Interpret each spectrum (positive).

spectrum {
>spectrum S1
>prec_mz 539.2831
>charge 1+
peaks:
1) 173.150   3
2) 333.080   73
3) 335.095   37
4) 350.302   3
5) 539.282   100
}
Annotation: Fragment formulas: 335.095 C11H20NaO10+, 333.080 C11H18NaO10+. Ion formula C26H44NaO10+; adduct and structure open. Retention 4.2 min.

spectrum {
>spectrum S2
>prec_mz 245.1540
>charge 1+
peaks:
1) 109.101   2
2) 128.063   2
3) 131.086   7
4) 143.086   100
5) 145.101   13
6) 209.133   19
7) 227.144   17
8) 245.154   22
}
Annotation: Fragment formulas: 227.144 C16H19O+, 209.133 C16H17+, 145.101 C11H13+, 143.086 C11H11+. Ion formula C16H21O2+; adduct and structure open. Retention 4.1 min.

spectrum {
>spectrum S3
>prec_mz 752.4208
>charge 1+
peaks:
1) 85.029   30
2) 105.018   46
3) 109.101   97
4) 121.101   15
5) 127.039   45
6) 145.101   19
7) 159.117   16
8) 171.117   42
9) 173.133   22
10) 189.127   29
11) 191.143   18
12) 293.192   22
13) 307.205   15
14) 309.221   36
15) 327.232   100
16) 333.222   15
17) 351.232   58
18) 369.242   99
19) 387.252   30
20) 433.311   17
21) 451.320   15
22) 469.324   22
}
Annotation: Ion formula C39H62NO13+; adduct and structure open. Retention 4.2 min.

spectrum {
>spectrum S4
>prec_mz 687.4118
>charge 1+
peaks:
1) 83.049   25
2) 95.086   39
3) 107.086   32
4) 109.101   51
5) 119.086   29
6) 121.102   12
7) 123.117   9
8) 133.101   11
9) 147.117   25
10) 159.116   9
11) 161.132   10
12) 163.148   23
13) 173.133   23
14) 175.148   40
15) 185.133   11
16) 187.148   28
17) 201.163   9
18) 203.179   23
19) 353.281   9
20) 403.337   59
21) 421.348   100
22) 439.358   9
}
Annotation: Main product ions: 421.348 C30H45O+, 403.337 C30H43+, 175.148 C13H19+, 109.101 C8H13+, 107.086 C8H11+, 95.086 C7H11+. Ion formula C39H59O10+; adduct and structure open. Retention 4.1 min.

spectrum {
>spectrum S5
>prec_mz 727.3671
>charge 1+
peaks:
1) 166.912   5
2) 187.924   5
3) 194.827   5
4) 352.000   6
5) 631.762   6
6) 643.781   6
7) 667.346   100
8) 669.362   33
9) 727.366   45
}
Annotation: Ion formula C38H56NaO12+; adduct and structure open. Retention 4.1 min.
Possible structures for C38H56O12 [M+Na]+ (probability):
CC(=O)OC1CC23CC24CCC(OC2OC(CO)C(O)C(O)C2O)C(C)(C)C4CC=C3C2(C)CC3(O)OC(C(=O)C4OC4(C)C)C(C)C3C12C, p=22%
CC(=O)OC1CC23CC24CCC(OC2OC(C(O)CO)C(O)C2O)C(C)(C)C4CC=C3C2(C)C1(C)CC1C(C)C(C(=O)C3OC3(C)C)OC12O, p=4%
none of these, p=74%

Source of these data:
Organism: Cucumis melo
MS platform: Q Exactive
Study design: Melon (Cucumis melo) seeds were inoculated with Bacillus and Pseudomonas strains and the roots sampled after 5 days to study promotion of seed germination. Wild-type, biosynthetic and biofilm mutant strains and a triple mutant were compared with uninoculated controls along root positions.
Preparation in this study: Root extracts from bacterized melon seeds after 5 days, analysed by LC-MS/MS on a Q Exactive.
Sample metadata: setting: root position: inicio; time: 5 days; treatment: uninoculated control; material: seed root
Project: Bacterized roots 3
